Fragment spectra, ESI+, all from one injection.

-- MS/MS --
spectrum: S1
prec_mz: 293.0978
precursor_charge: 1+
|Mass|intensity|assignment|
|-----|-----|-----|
|86.0599|15|C4H8NO+|
|88.0397|15|C3H6NO2+|
|102.0547|5|C4H8NO2+ loss of C6H9NO6|
|114.0546|15|C5H8NO2+ loss of C5H9NO6|
|130.0488|5||
|132.0651|99|C5H10NO3+ loss of C5H7NO5|
|133.0685|5||
|160.0600|100|C6H10NO4+ from *CCN(CC(=O)O)CC(=O)O|
-> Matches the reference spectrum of EDTA. Formula C10H16N2O8, ion [M+H]+, structure O=C(O)CN(CCN(CC(=O)O)CC(=O)O)CC(=O)O. Belongs to Organic acids and derivatives / Carboxylic acids and derivatives. RT 2035 s.

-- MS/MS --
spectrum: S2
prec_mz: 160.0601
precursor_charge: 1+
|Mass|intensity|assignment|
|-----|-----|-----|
|42.0343|62|C2H4N+ loss of C4H6O4|
|45.0340|21|C2H5O+ loss of C4H5NO3|
|55.0416|10||
|56.0499|100|C3H6N+ loss of C3H4O4|
|58.0289|8|C2H4NO+ loss of C4H6O3|
|58.0646|6|C3H8N+ loss of C3H2O4|
|59.0137|5|C2H3O2+ loss of C4H7NO2|
|60.0450|47|C2H6NO+ loss of C4H4O3|
|74.0606|74|C3H8NO+ loss of C3H2O3|
|86.0600|97|C4H8NO+ loss of C2H2O3|
|88.0405|14||
|91.0548|5||
|101.0479|12||
|102.0532|12||
|112.0583|4||
|114.0549|27|C5H8NO2+ loss of CH2O2|
|132.0656|26|C5H10NO3+ loss of CO|
-> Composition C6H10NO4+; not identified further. Estimated probability 0.99. RT 2039 s.

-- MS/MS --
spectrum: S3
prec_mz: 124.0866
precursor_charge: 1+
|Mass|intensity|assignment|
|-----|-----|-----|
|42.0337|27|C2H4N+ loss of C4H6N2|
|77.0382|8||
|78.0328|7|C5H4N+ loss of CH6N2|
|83.0607|100|C4H7N2+ loss of C2H3N|
|107.0579|14||
|124.0867|77|precursor|
-> Composition C6H10N3+; not identified further. Estimated probability 1.00. RT 2033 s.

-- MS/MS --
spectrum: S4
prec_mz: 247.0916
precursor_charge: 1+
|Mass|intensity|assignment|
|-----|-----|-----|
|56.0499|8|C3H6N+ loss of C6H9NO6|
|60.0454|7||
|74.0600|10|C3H8NO+ loss of C6H7NO5|
|86.0605|22|C4H8NO+ loss of C5H7NO5|
|88.0394|17|C3H6NO2+ loss of C6H9NO4|
|102.0551|14|C4H8NO2+ loss of C5H7NO4|
|114.0545|23|C5H8NO2+ loss of C4H7NO4|
|132.0648|100|C5H10NO3+ loss of C4H5NO3|
|160.0600|42|C6H10NO4+ loss of C3H5NO2|
|188.0792|8||
-> Composition C9H15N2O6+; not identified further. Class: Carboxylic acids and derivatives. Estimated probability 1.00. RT 2012 s.
Ranked candidates: O=C(O)CN(CO)CCN(CC(=O)O)CC(=O)O as [M+H-H2O]+ (17%); C=[N+](CCN(CC(=O)O)CC(=O)O)CC(=O)O as [M]+ (6%); none of these (77%)

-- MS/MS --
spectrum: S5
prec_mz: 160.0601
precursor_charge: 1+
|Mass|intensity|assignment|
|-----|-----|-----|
|42.0344|29|C2H4N+ loss of C4H6O4|
|45.0343|19|C2H5O+ loss of C4H5NO3|
|56.0498|58|C3H6N+ loss of C3H4O4|
|58.0292|11|C2H4NO+ loss of C4H6O3|
|60.0442|39|C2H6NO+ loss of C4H4O3|
|74.0599|34|C3H8NO+ loss of C3H2O3|
|86.0603|100|C4H8NO+ loss of C2H2O3|
|88.0389|5|C3H6NO2+ loss of C3H4O2|
|102.0539|9|C4H8NO2+ loss of C2H2O2|
|113.0496|5||
|114.0541|17|C5H8NO2+ loss of CH2O2|
|132.0645|21|C5H10NO3+ loss of CO|
-> Composition C6H10NO4+; not identified further. Class: Carboxylic acids and derivatives. Estimated probability 0.99. RT 2041 s.

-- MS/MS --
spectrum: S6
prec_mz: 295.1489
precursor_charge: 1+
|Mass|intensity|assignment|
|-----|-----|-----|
|70.0662|38||
|86.0595|10|C4H8NO+|
|88.0395|22|C3H6NO2+|
|89.0426|10||
|96.0425|15||
|97.0289|11|C5H5O2+ loss of C6H18N2O5|
|114.0542|25|C5H8NO2+ loss of C6H15NO5|
|116.0705|100|C5H10NO2+ loss of C6H13NO5|
|132.0638|33||
|133.0684|12||
|134.0701|24||
|144.0649|15|C6H10NO3+ loss of C5H13NO4|
|160.0618|20|C9H8N2O+•|
|162.0652|31||
|211.1080|14|C10H15N2O3+ loss of CH8O4|
|213.1234|11|C10H17N2O3+ loss of CH6O4|
|242.1020|11|C11H16NO5+ loss of 2 H2O + NH3|
|259.1244|22||
-> Likely formula C11H22N2O7 ([M+H]+, ion C11H23N2O7+). Class: Carboxylic acids and derivatives. Estimated probability 0.97. RT 2027 s.

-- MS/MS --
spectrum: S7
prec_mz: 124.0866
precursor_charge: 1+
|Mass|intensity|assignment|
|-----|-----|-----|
|42.0342|41|C2H4N+ loss of C4H6N2|
|53.0028|5||
|66.0340|8|C4H4N+ loss of C2H6N2|
|82.0703|4||
|83.0602|27|C4H7N2+ loss of C2H3N|
|96.0821|4||
|107.0605|6|C6H7N2+ loss of NH3|
|124.0869|100|precursor|
-> Composition C6H10N3+; not identified further. Estimated probability 1.00. RT 2022 s.

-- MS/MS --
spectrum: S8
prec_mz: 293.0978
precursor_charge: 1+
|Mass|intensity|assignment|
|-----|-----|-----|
|60.0451|6|C2H6NO+|
|86.0601|9|C4H8NO+|
|88.0392|13|C3H6NO2+|
|114.0550|18|C5H8NO2+ loss of C5H9NO6|
|132.0654|100|C5H10NO3+ loss of C5H7NO5|
|133.0686|7||
|160.0600|97|C6H10NO4+ from *CCN(CC(=O)O)CC(=O)O|
-> [M+H]+, C10H16N2O8, O=C(O)CN(CCN(CC(=O)O)CC(=O)O)CC(=O)O, EDTA [level 2]. Belongs to Carboxylic acids and derivatives. RT 2037 s.

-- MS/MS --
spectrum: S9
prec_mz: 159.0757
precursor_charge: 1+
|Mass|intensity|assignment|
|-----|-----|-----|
|42.0344|6|C2H4N+ loss of C4H7NO3|
|44.0497|13|C2H6N+ loss of C4H5NO3|
|56.0502|100|C3H6N+ loss of C3H5NO3|
|58.0294|7|C2H4NO+ loss of C4H7NO2|
|59.0597|8|C2H7N2+ loss of C4H4O3|
|60.0442|6|C2H6NO+ loss of C4H5NO2|
|72.0444|10|C3H6NO+ loss of C3H5NO2|
|74.0606|18|C3H8NO+ loss of C3H3NO2|
|79.0531|5||
|86.0597|89|C4H8NO+ loss of C2H3NO2|
|86.0876|5||
|88.0397|15|C3H6NO2+ loss of C3H5NO|
|102.0539|9|C4H8NO2+ loss of C2H3NO|
|129.0662|48|C5H9N2O2+ loss of CH2O|
|130.0502|28|C5H8NO3+ loss of CH3N|
|159.0772|14|precursor|
-> Likely formula C6H10N2O3 ([M+H]+, ion C6H11N2O3+). Class: Carboxylic acids and derivatives. Estimated probability 0.81. RT 2018 s.

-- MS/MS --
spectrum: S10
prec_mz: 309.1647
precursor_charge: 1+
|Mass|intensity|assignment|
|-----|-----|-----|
|56.0567|9||
|84.0813|26|C5H10N+|
|110.0581|9||
|128.0702|62|C6H10NO2+ loss of C6H15NO5|
|130.0858|46|C6H12NO2+ loss of C6H13NO5|
|137.0948|7||
|144.0619|6||
|146.0800|11|C6H12NO3+ loss of C6H13NO4|
|148.1075|6||
|158.0780|12||
|176.1051|10||
|213.1198|7||
|225.1213|100||
|229.1415|10||
|237.0880|7||
|255.1307|19||
|273.1412|17||
|309.1653|10|precursor|
-> [M+H]+ of C12H24N2O7. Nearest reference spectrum fructosyl-lysine, NC(CCCCNCC(=O)C(O)C(O)C(O)CO)C(=O)O; the fit is partial, so an isomer is as likely. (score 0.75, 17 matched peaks). RT 2028 s.

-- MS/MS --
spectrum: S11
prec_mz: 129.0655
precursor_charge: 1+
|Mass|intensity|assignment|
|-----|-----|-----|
|44.0503|17|C2H6N+ loss of C3H3NO2|
|56.0500|32|C3H6N+ loss of C2H3NO2|
|56.9440|3||
|69.0443|8|C3H5N2+ loss of C2H4O2|
|72.0449|23|C3H6NO+ loss of C2H3NO|
|73.0761|8|C3H9N2+ loss of C2O2|
|83.0607|16|C4H7N2+ loss of CH2O2|
|84.0688|65||
|102.0555|3|C4H8NO2+ loss of HCN|
|111.0562|3||
|129.0652|100|precursor|
-> Composition C5H9N2O2+; not identified further. Class: Carboxylic acids and derivatives. Estimated probability 1.00. RT 2020 s.

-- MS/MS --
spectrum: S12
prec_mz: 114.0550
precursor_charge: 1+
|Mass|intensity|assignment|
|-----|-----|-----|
|41.0390|5|C3H5+ loss of C2H3NO2|
|56.0498|100|C3H6N+ loss of C2H2O2|
|58.0298|10||
|59.0134|22|C2H3O2+ loss of C3H5N|
|86.0601|23|C4H8NO+ loss of CO|
-> Composition C5H8NO2+; not identified further. Possibly formed in the source. Estimated probability 0.91. RT 2010 s.

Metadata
Sample origin: Homo sapiens
Mass spectrometer: 6545 Q-TOF LC/MS
Title: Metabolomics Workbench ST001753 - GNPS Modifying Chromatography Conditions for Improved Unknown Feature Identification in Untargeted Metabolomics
Tags: GNPS
